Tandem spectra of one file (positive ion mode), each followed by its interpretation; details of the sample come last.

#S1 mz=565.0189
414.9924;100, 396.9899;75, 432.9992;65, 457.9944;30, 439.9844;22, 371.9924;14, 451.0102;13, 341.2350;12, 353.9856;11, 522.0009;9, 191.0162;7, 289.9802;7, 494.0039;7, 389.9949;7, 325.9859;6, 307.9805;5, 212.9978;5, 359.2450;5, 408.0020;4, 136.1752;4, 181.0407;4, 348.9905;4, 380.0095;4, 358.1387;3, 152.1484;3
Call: Unknown. RT 2.3 min.

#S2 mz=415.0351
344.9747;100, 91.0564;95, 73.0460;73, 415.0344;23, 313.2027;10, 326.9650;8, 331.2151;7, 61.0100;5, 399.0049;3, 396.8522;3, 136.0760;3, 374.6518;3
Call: Not annotated. RT 2.6 min.

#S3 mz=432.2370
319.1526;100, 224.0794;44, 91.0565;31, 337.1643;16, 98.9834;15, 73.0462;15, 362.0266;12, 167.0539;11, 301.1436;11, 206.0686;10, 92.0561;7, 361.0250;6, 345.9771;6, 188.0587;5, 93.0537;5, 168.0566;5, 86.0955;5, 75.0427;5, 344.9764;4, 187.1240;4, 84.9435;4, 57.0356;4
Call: No annotation. RT 2.8 min.

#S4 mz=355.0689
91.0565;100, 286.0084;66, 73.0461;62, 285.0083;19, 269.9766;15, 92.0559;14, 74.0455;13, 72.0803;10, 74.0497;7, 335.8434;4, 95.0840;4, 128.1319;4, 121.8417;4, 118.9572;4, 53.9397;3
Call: Unassigned. RT 2.8 min.

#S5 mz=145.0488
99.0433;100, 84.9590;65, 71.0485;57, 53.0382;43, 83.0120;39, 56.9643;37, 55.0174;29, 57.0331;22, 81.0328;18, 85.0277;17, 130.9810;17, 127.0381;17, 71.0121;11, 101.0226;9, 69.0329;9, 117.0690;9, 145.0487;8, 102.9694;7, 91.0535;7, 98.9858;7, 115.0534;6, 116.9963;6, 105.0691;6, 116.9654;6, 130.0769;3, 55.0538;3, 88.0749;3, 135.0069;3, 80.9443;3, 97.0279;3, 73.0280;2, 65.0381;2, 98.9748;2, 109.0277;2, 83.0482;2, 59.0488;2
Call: The ion is C6H9O4+. RT 2.9 min.
Peak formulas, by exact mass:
145.0487 precursor
127.0381 C6H7O3+ (H2O lost)
101.0226 C4H5O3+ (C2H4O lost)
99.0433 C5H7O2+ (CH2O2 lost)
85.0277 C4H5O2+ (C2H4O2 lost)
83.0120 C4H3O2+ (C2H6O2 lost)
81.0328 C5H5O+ (CH2O2 + H2O lost)
71.0485 C4H7O+ (C2H2O3 lost)
71.0121 C3H3O2+ (C3H6O2 lost)
69.0329 C4H5O+ (C2H4O3 lost)
57.0331 C3H5O+ (C3H4O3 lost)
55.0174 C3H3O+ (C3H6O3 lost)
53.0382 C4H5+ (C2H4O4 lost)

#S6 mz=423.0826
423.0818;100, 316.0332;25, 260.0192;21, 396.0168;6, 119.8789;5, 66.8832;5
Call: No confident match or formula. RT 3.0 min.

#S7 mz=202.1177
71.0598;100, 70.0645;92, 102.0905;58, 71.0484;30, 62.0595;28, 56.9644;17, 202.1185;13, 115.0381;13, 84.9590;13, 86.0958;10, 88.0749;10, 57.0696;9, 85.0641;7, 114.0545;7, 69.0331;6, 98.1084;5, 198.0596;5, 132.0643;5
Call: The ion is C8H16N3O3+. Likely class: Carboxylic acids and derivatives. RT 3.2 min.
Chance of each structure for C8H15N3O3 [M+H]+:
2-Oxo-5-(3,3-dimethylguanidine-1-yl)pentanoic acid, CN(C)C(N)=NCCCC(=O)C(=O)O: 0.32
5-(3,3'-dimethylguanidino)-2-oxopentanoate, CN=C(NC)NCCCC(=O)C(=O)O: 0.30
something else: 0.38
Peak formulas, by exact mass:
202.1185 precursor
132.0643 C5H10NO3+ (C3H6N2 lost)
115.0381 C5H7O3+ (C3H9N3 lost)
114.0545 C5H8NO2+ (C3H8N2O lost)
102.0905 C5H12NO+
88.0749 C4H10NO+
86.0958 C5H12N+
85.0641 C5H9O+
71.0598 C3H7N2+
71.0484 C4H7O+
70.0645 C4H8N+
69.0331 C4H5O+
62.0595 C2H8NO+
57.0696 C4H9+

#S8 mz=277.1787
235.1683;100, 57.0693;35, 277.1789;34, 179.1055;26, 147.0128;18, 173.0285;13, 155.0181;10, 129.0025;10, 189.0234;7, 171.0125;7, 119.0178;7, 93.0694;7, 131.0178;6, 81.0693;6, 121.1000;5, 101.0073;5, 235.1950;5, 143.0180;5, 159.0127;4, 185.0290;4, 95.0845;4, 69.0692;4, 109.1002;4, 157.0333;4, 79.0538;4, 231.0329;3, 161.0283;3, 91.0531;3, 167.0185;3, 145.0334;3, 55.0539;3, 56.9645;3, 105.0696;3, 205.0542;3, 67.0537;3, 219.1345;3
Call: The ion is C17H25O3+. RT 3.2 min.
Peak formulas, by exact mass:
277.1789 precursor
235.1683 C15H23O2+ (C2H2O lost)
179.1055 C11H15O2+ (C6H10O lost)
121.1000 C9H13+
95.0845 C7H11+
93.0694 C7H9+
81.0693 C6H9+
69.0692 C5H9+
57.0693 C4H9+

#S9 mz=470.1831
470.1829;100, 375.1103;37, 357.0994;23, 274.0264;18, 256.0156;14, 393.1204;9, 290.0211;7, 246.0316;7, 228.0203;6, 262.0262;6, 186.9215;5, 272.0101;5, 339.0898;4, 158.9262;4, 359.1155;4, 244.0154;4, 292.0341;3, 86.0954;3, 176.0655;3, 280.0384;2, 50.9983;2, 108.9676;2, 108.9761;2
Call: No annotation. RT 3.3 min.

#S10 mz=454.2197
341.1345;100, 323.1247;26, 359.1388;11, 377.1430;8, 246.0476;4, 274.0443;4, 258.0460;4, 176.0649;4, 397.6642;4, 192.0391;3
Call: Not annotated. RT 3.3 min.

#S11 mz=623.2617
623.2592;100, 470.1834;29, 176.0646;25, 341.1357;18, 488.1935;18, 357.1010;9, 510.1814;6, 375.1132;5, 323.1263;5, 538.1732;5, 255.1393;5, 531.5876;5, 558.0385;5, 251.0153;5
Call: Unassigned. RT 3.3 min.

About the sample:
Source: Homo sapiens
Instrument: Orbitrap Fusion Lumos
Run details: material: plasma (NIST RM 8231 suite); extract: cold ethanol protein precipitation; method: C18 HSS T3, positive mode; group: suite 2 material B
Project: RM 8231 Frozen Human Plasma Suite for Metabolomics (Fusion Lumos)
